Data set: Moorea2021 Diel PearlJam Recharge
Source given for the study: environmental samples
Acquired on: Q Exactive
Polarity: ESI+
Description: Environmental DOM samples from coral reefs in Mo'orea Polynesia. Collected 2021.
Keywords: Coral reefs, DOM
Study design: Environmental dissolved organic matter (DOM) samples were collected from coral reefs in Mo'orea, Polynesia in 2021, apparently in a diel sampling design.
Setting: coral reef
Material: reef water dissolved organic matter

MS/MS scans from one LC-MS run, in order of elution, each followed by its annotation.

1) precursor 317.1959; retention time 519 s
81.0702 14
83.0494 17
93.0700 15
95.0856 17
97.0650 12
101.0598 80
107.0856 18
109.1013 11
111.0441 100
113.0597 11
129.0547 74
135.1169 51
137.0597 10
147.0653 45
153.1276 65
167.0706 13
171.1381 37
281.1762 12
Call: C16H29O6+; most likely C16H28O6 as [M+H]+. No structure assigned. Confidence 0.94.
Assigned peaks: 171.1381 = C10H19O2+ | 167.0706 = C9H11O3+ | 153.1276 = C10H17O+ | 147.0653 = C6H11O4+ | 137.0597 = C8H9O2+ | 135.1169 = C10H15+ | 129.0547 = C6H9O3+ | 113.0597 = C6H9O2+ | 111.0441 = C6H7O2+ | 109.1013 = C8H13+ | 107.0856 = C8H11+ | 101.0598 = C5H9O2+ | 97.0650 = C6H9O+ | 95.0856 = C7H11+ | 93.0700 = C7H9+ | 83.0494 = C5H7O+ | 81.0702 = C6H9+

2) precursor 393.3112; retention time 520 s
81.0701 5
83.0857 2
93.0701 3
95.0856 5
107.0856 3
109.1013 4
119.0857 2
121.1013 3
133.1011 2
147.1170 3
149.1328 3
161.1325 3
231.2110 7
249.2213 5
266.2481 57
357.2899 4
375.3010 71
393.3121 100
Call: The ion is C23H41N2O3+. Confidence 0.97.
Assigned peaks: 393.3121 = C23H41N2O3+ (precursor) | 375.3010 = C23H39N2O2+ (loss of H2O) | 357.2899 = C23H37N2O+ (loss of 2 H2O) | 266.2481 = C17H32NO+ | 249.2213 = C17H29O+ | 231.2110 = C17H27+ | 161.1325 = C12H17+ | 149.1328 = C11H17+ | 147.1170 = C11H15+ | 121.1013 = C9H13+ | 109.1013 = C8H13+ | 107.0856 = C8H11+ | 95.0856 = C7H11+ | 81.0701 = C6H9+

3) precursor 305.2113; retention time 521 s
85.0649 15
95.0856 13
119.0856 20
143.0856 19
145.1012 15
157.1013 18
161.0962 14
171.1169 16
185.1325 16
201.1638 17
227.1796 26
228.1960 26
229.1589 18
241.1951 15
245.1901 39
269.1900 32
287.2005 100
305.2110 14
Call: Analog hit: parthenolide | C=C1C(=O)OC2C1CCC(C)=CCCC1(C)OC21 | [M+H]+ | delta +56.0626 | +C4H8. Formula C19H28O3, [M+H]+. The formula is firmer than the structure.
Assigned peaks: 305.2110 = C19H29O3+ (precursor) | 287.2005 = C19H27O2+ (loss of H2O) | 269.1900 = C19H25O+ (loss of 2 H2O) | 245.1901 = C17H25O+ (loss of C2H4O2) | 241.1951 = C18H25+ (loss of CH2O2 + H2O) | 229.1589 = C16H21O+ (loss of C3H8O2) | 227.1796 = C17H23+ (loss of C2H6O3) | 201.1638 = C15H21+ | 185.1325 = C14H17+ | 171.1169 = C13H15+ | 161.0962 = C11H13O+ | 157.1013 = C12H13+ | 145.1012 = C11H13+ | 143.0856 = C11H11+ | 119.0856 = C9H11+ | 95.0856 = C7H11+

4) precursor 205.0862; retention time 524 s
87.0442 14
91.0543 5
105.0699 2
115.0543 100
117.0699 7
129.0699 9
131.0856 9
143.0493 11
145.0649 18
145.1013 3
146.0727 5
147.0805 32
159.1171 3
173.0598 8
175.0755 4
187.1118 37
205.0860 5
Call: The ion is C12H13O3+. Confidence 1.00.
Assigned peaks: 205.0860 = C12H13O3+ (precursor) | 173.0598 = C11H9O2+ (loss of CH4O) | 147.0805 = C10H11O+ (loss of C2H2O2) | 145.0649 = C10H9O+ (loss of C2H4O2) | 143.0493 = C10H7O+ (loss of C2H6O2) | 131.0856 = C10H11+ (loss of C2H2O3) | 129.0699 = C10H9+ (loss of C2H4O3) | 117.0699 = C9H9+ (loss of C3H4O3) | 115.0543 = C9H7+ (loss of C3H6O3) | 91.0543 = C7H7+ | 87.0442 = C4H7O2+

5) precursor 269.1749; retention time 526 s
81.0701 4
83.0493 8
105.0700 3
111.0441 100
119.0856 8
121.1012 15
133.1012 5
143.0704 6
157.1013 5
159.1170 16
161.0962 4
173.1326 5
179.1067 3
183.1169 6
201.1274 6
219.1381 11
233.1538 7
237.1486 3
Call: C15H25O4+; most likely C15H24O4 as [M+H]+. No structure assigned. Confidence 0.75.
Assigned peaks: 233.1538 = C15H21O2+ (loss of 2 H2O) | 219.1381 = C14H19O2+ (loss of CH6O2) | 201.1274 = C14H17O+ (loss of CH8O3) | 183.1169 = C14H15+ (loss of CH10O4) | 173.1326 = C13H17+ (loss of C2H8O4) | 159.1170 = C12H15+ | 157.1013 = C12H13+ | 143.0704 = C7H11O3+ | 133.1012 = C10H13+ | 121.1012 = C9H13+ | 119.0856 = C9H11+ | 111.0441 = C6H7O2+ | 83.0493 = C5H7O+

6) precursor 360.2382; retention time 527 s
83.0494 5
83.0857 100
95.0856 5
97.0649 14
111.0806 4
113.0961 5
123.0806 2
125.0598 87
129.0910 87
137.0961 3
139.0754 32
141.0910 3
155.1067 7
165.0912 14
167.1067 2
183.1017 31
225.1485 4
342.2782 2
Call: The ion is C18H34NO6+. Confidence 0.99.
Assigned peaks: 225.1485 = C13H21O3+ | 183.1017 = C10H15O3+ | 165.0912 = C10H13O2+ | 155.1067 = C9H15O2+ | 139.0754 = C8H11O2+ | 129.0910 = C7H13O2+ | 125.0598 = C7H9O2+ | 113.0961 = C7H13O+ | 97.0649 = C6H9O+ | 95.0856 = C7H11+ | 83.0857 = C6H11+ | 83.0494 = C5H7O+

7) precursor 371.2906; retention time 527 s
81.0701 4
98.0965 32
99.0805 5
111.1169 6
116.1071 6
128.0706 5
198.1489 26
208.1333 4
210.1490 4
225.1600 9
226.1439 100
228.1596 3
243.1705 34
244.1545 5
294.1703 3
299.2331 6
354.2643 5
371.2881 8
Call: The ion is C20H39N2O4+. Confidence 0.96.
Assigned peaks: 371.2881 = C20H39N2O4+ (precursor) | 354.2643 = C20H36NO4+ (loss of NH3) | 299.2331 = C16H31N2O3+ (loss of C4H8O) | 244.1545 = C12H22NO4+ | 243.1705 = C12H23N2O3+ | 226.1439 = C12H20NO3+ | 225.1600 = C12H21N2O2+ | 198.1489 = C11H20NO2+ | 128.0706 = C6H10NO2+ | 116.1071 = C6H14NO+ | 111.1169 = C8H15+ | 99.0805 = C6H11O+ | 98.0965 = C6H12N+ | 81.0701 = C6H9+

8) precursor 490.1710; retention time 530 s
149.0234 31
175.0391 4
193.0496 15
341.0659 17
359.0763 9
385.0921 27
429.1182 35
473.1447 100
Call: C24H28NO10+; most likely C24H24O10 as [M+NH4]+. No structure assigned. Likely class: Carboxylic acids and derivatives. Confidence 0.99.
Candidates for C24H24O10 [M+NH4]+, with the chance of each: O=C1OCCOCCOC(=O)c2ccc(cc2)C(=O)OCCOCCOC(=O)c2ccc1cc2 (22%) | O=C1OCCOCCOC(=O)c2cccc(c2)C(=O)OCCOCCOC(=O)c2cccc1c2 (13%) | O=C1OCCOCCOC(=O)c2ccccc2C(=O)OCCOCCOC(=O)c2ccccc21 (5%) | none of these (60%)
Assigned peaks: 473.1447 = C24H25O10+ (loss of NH3) | 429.1182 = C22H21O9+ (loss of C2H7NO) | 385.0921 = C20H17O8+ | 359.0763 = C18H15O8+ | 341.0659 = C18H13O7+ | 193.0496 = C10H9O4+ | 175.0391 = C10H7O3+ | 149.0234 = C8H5O3+

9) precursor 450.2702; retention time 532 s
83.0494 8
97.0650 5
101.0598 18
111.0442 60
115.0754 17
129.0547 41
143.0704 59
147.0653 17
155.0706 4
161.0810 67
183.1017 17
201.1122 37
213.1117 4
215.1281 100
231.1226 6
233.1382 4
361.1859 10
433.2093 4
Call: C21H40NO9+; most likely C21H36O9 as [M+NH4]+. No structure assigned. Confidence 0.98.
Assigned peaks: 361.1859 = C17H29O8+ (loss of C4H11NO) | 233.1382 = C11H21O5+ | 231.1226 = C11H19O5+ | 215.1281 = C11H19O4+ | 213.1117 = C11H17O4+ | 201.1122 = C10H17O4+ | 183.1017 = C10H15O3+ | 161.0810 = C7H13O4+ | 155.0706 = C8H11O3+ | 147.0653 = C6H11O4+ | 143.0704 = C7H11O3+ | 129.0547 = C6H9O3+ | 115.0754 = C6H11O2+ | 111.0442 = C6H7O2+ | 101.0598 = C5H9O2+ | 97.0650 = C6H9O+ | 83.0494 = C5H7O+

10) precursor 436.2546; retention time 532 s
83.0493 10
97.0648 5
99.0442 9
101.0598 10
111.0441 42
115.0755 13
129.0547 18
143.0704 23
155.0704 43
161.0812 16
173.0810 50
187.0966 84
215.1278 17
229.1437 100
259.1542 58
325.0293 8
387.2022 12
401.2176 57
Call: C20H38NO9+; most likely C20H34O9 as [M+NH4]+. No structure assigned. Confidence 1.00.
Assigned peaks: 401.2176 = C20H33O8+ (loss of H2O + NH3) | 387.2022 = C19H31O8+ (loss of CH7NO) | 259.1542 = C13H23O5+ | 229.1437 = C12H21O4+ | 215.1278 = C11H19O4+ | 187.0966 = C9H15O4+ | 173.0810 = C8H13O4+ | 161.0812 = C7H13O4+ | 155.0704 = C8H11O3+ | 143.0704 = C7H11O3+ | 129.0547 = C6H9O3+ | 115.0755 = C6H11O2+ | 111.0441 = C6H7O2+ | 101.0598 = C5H9O2+ | 99.0442 = C5H7O2+ | 97.0648 = C6H9O+ | 83.0493 = C5H7O+

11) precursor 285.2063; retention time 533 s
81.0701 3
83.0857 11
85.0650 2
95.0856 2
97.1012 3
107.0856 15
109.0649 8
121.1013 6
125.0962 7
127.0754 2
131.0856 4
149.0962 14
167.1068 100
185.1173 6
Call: The ion is C16H29O4+. Confidence 0.99.
Assigned peaks: 185.1173 = C10H17O3+ | 167.1068 = C10H15O2+ | 149.0962 = C10H13O+ | 131.0856 = C10H11+ | 125.0962 = C8H13O+ | 121.1013 = C9H13+ | 109.0649 = C7H9O+ | 107.0856 = C8H11+ | 83.0857 = C6H11+

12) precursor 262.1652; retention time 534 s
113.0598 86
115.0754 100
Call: The ion is C12H24NO5+. Confidence 0.93.
Assigned peaks: 115.0754 = C6H11O2+ | 113.0598 = C6H9O2+

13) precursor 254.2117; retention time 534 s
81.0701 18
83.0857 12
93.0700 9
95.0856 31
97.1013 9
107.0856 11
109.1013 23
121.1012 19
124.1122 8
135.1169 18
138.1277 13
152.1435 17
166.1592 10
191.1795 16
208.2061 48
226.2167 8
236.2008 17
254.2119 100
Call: The ion is C15H28NO2+. Confidence 0.99.
Assigned peaks: 254.2119 = C15H28NO2+ (precursor) | 236.2008 = C15H26NO+ (loss of H2O) | 226.2167 = C14H28NO+ (loss of CO) | 208.2061 = C14H26N+ (loss of CH2O2) | 191.1795 = C14H23+ (loss of CH5NO2) | 166.1592 = C11H20N+ (loss of C4H8O2) | 152.1435 = C10H18N+ | 138.1277 = C9H16N+ | 135.1169 = C10H15+ | 124.1122 = C8H14N+ | 121.1012 = C9H13+ | 109.1013 = C8H13+ | 107.0856 = C8H11+ | 97.1013 = C7H13+ | 95.0856 = C7H11+ | 93.0700 = C7H9+ | 83.0857 = C6H11+ | 81.0701 = C6H9+

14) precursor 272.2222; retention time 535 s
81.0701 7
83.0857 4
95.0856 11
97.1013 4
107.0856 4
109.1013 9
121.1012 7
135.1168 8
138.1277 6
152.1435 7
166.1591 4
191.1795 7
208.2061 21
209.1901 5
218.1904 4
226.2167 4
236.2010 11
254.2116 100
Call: C15H30NO3+; most likely C15H29NO3 as [M+H]+. No structure assigned. Confidence 0.98.
Candidates for C15H29NO3 [M+H]+, with the chance of each: 15-amino-15-oxopentadecanoic acid, NC(=O)CCCCCCCCCCCCCC(=O)O (in silico) (16%) | none of these (84%)
Assigned peaks: 254.2116 = C15H28NO2+ (loss of H2O) | 236.2010 = C15H26NO+ (loss of 2 H2O) | 226.2167 = C14H28NO+ (loss of CH2O2) | 209.1901 = C14H25O+ (loss of CH5NO2) | 208.2061 = C14H26N+ (loss of CH2O2 + H2O) | 191.1795 = C14H23+ (loss of CH7NO3) | 152.1435 = C10H18N+ | 138.1277 = C9H16N+ | 135.1168 = C10H15+ | 121.1012 = C9H13+ | 109.1013 = C8H13+ | 95.0856 = C7H11+ | 83.0857 = C6H11+ | 81.0701 = C6H9+

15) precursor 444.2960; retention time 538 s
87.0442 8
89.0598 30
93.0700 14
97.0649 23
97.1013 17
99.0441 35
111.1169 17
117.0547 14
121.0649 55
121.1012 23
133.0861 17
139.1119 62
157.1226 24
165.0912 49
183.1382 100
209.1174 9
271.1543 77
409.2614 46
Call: C23H42NO7+; most likely C23H38O7 as [M+NH4]+. No structure assigned. Confidence 0.98.
Assigned peaks: 271.1543 = C14H23O5+ | 209.1174 = C12H17O3+ | 183.1382 = C11H19O2+ | 165.0912 = C10H13O2+ | 157.1226 = C9H17O2+ | 139.1119 = C9H15O+ | 133.0861 = C6H13O3+ | 121.1012 = C9H13+ | 121.0649 = C8H9O+ | 117.0547 = C5H9O3+ | 111.1169 = C8H15+ | 99.0441 = C5H7O2+ | 97.1013 = C7H13+ | 97.0649 = C6H9O+ | 93.0700 = C7H9+ | 89.0598 = C4H9O2+ | 87.0442 = C4H7O2+

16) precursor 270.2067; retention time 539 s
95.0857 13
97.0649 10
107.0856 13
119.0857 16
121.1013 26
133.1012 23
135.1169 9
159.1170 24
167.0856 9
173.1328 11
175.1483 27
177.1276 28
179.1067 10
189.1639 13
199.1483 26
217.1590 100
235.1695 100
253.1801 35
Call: C15H28NO3+; most likely C15H24O3 as [M+NH4]+. No structure assigned. Confidence 1.00.
Assigned peaks: 253.1801 = C15H25O3+ (loss of NH3) | 235.1695 = C15H23O2+ (loss of H2O + NH3) | 217.1590 = C15H21O+ (loss of 2 H2O + NH3) | 199.1483 = C15H19+ (loss of H9NO3) | 189.1639 = C14H21+ (loss of CH7NO3) | 177.1276 = C12H17O+ (loss of C3H11NO2) | 175.1483 = C13H19+ (loss of C2H9NO3) | 173.1328 = C13H17+ (loss of C2H11NO3) | 159.1170 = C12H15+ | 135.1169 = C10H15+ | 133.1012 = C10H13+ | 121.1013 = C9H13+ | 119.0857 = C9H11+ | 107.0856 = C8H11+ | 97.0649 = C6H9O+ | 95.0857 = C7H11+

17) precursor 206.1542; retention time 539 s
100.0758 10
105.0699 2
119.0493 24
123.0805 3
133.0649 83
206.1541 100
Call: C13H20NO+; most likely C13H19NO as [M+H]+. No structure assigned. Likely class: Benzene and substituted derivatives. Confidence 0.99.
Assigned peaks: 206.1541 = C13H20NO+ (precursor) | 133.0649 = C9H9O+ (loss of C4H11N) | 119.0493 = C8H7O+ (loss of C5H13N) | 100.0758 = C5H10NO+

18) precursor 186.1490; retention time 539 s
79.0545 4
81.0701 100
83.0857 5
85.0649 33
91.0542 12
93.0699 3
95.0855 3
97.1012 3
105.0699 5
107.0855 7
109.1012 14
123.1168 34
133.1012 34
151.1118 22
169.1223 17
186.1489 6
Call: The ion is C10H20NO2+. Confidence 1.00.
Assigned peaks: 186.1489 = C10H20NO2+ (precursor) | 169.1223 = C10H17O2+ (loss of NH3) | 151.1118 = C10H15O+ (loss of H2O + NH3) | 133.1012 = C10H13+ (loss of 2 H2O + NH3) | 123.1168 = C9H15+ (loss of CH5NO2) | 109.1012 = C8H13+ (loss of C2H7NO2) | 107.0855 = C8H11+ (loss of C2H9NO2) | 105.0699 = C8H9+ (loss of C2H11NO2) | 91.0542 = C7H7+ (loss of C3H13NO2) | 85.0649 = C5H9O+ | 83.0857 = C6H11+ | 81.0701 = C6H9+ | 79.0545 = C6H7+

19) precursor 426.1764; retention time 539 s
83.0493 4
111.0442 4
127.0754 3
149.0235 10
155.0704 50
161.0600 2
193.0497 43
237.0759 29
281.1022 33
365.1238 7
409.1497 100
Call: C20H28NO9+; most likely C20H24O9 as [M+NH4]+. No structure assigned. Likely class: Carboxylic acids and derivatives. Confidence 0.94.
Candidates for C20H24O9 [M+NH4]+, with the chance of each: O=C1CCCCC(=O)OCCOC(=O)c2cccc(c2)C(=O)OCCOCCO1 (10%) | O=C1CCCCC(=O)OCCOC(=O)c2ccccc2C(=O)OCCOCCO1 (5%) | none of these (85%)
Assigned peaks: 409.1497 = C20H25O9+ (loss of NH3) | 365.1238 = C18H21O8+ (loss of C2H7NO) | 281.1022 = C14H17O6+ | 237.0759 = C12H13O5+ | 193.0497 = C10H9O4+ | 155.0704 = C8H11O3+ | 149.0235 = C8H5O3+ | 111.0442 = C6H7O2+

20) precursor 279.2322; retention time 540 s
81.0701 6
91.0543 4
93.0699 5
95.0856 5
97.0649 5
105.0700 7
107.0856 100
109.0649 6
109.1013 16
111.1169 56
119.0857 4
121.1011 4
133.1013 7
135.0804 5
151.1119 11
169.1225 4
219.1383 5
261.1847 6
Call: The ion is C18H31O2+. Confidence 0.99.
Assigned peaks: 169.1225 = C10H17O2+ | 151.1119 = C10H15O+ | 135.0804 = C9H11O+ | 133.1013 = C10H13+ | 111.1169 = C8H15+ | 109.1013 = C8H13+ | 109.0649 = C7H9O+ | 107.0856 = C8H11+ | 105.0700 = C8H9+ | 97.0649 = C6H9O+ | 95.0856 = C7H11+ | 93.0699 = C7H9+ | 81.0701 = C6H9+
